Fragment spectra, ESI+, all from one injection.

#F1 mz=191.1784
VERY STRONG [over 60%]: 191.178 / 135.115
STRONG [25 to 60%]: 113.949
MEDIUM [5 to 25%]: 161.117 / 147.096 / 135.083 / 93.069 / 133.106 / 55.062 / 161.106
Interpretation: No annotation. RT = 0.8 min

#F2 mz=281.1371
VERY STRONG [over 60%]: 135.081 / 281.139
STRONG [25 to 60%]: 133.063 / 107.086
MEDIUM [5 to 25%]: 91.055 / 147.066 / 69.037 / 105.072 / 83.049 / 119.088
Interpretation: Ion formula C15H21O5+; adduct and structure open. RT = 0.7 min.
Peaks: 281.139 C15H21O5+ (precursor) | 147.066 C6H11O4+ | 135.081 C9H11O+ | 107.086 C8H11+ | 91.055 C7H7+ | 83.049 C5H7O+

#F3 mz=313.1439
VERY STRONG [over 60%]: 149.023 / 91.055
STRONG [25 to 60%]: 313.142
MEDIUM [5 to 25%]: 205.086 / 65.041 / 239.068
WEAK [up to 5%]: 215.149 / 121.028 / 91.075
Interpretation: Ion formula C19H21O4+; adduct and structure open. RT = 1.1 min.
Peaks: 313.142 C19H21O4+ (precursor) | 205.086 C12H13O3+ | 149.023 C8H5O3+ | 91.055 C7H7+

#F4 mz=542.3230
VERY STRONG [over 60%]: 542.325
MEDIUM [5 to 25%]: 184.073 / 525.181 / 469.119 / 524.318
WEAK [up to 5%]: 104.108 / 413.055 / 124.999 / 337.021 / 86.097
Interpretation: [M+H]+ of LPC 20:5, C28H48NO7P (rule-based lipid annotation). RT = 1.0 min.
Peaks: 542.325 C28H49NO7P+ (precursor) | 524.318 C28H47NO6P+ (loss of H2O) | 184.073 C5H15NO4P+ | 124.999 C2H6O4P+ | 104.108 C5H14NO+ | 86.097 C5H12N+

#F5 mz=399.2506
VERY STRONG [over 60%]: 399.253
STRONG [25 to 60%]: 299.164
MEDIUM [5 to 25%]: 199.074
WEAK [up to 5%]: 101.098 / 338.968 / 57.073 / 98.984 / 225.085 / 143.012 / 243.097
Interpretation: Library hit: Tri(butoxyethyl)phosphate; C18H39O7P; [M+H]+; CCCCOCCOP(=O)(OCCOCCCC)OCCOCCCC. The spectrum does not separate it from CCCCOC(C)OP(=O)(OC(C)OCCCC)OC(C)OCCCC. RT = 1.2 min.
Peaks: 399.253 C18H40O7P+ (precursor) | 299.164 C12H28O6P+ | 199.074 C6H16O5P+ | 143.012 C2H8O5P+ | 98.984 H4O4P+

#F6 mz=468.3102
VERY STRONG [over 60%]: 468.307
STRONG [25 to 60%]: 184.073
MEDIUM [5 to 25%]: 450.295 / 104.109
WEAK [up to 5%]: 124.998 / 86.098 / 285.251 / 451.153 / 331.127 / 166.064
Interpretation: Tentative composition C22H47NO7P+. This ion alone may not settle the call. RT = 1.0 min.
Peaks: 468.307 C22H47NO7P+ (precursor) | 184.073 C5H15NO4P+ | 86.098 C5H12N+

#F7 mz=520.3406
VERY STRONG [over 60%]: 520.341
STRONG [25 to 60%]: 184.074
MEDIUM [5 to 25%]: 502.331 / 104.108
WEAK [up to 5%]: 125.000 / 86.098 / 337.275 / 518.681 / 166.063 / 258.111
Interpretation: Level 3: LPC 18:2 | C26H50NO7P | [M+H]+. The chain is known only by its carbons and double bonds. RT = 1.3 min.
Peaks: 520.341 C26H51NO7P+ (precursor) | 502.331 C26H49NO6P+ (loss of H2O) | 184.074 C5H15NO4P+ | 125.000 C2H6O4P+ | 104.108 C5H14NO+

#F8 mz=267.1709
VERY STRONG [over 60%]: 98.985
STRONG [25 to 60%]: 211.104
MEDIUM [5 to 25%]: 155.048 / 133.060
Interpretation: C12H27O4P, seen as [M+H]+; assigned to Tributyl phosphate, CCCCOP(=O)(OCCCC)OCCCC. RT = 1.1 min.
Peaks: 155.048 C4H12O4P+ | 98.985 H4O4P+
Ranked candidates for C12H27O4P [M+H]+: 0.92 Tributyl phosphate, CCCCOP(=O)(OCCCC)OCCCC | 0.08 other

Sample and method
This injection: run type: pooled QC; method: positive ion mode
Project: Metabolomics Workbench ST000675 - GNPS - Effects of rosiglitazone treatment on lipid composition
Tags: Metabolomics Workbench, ST000675, MS analysis
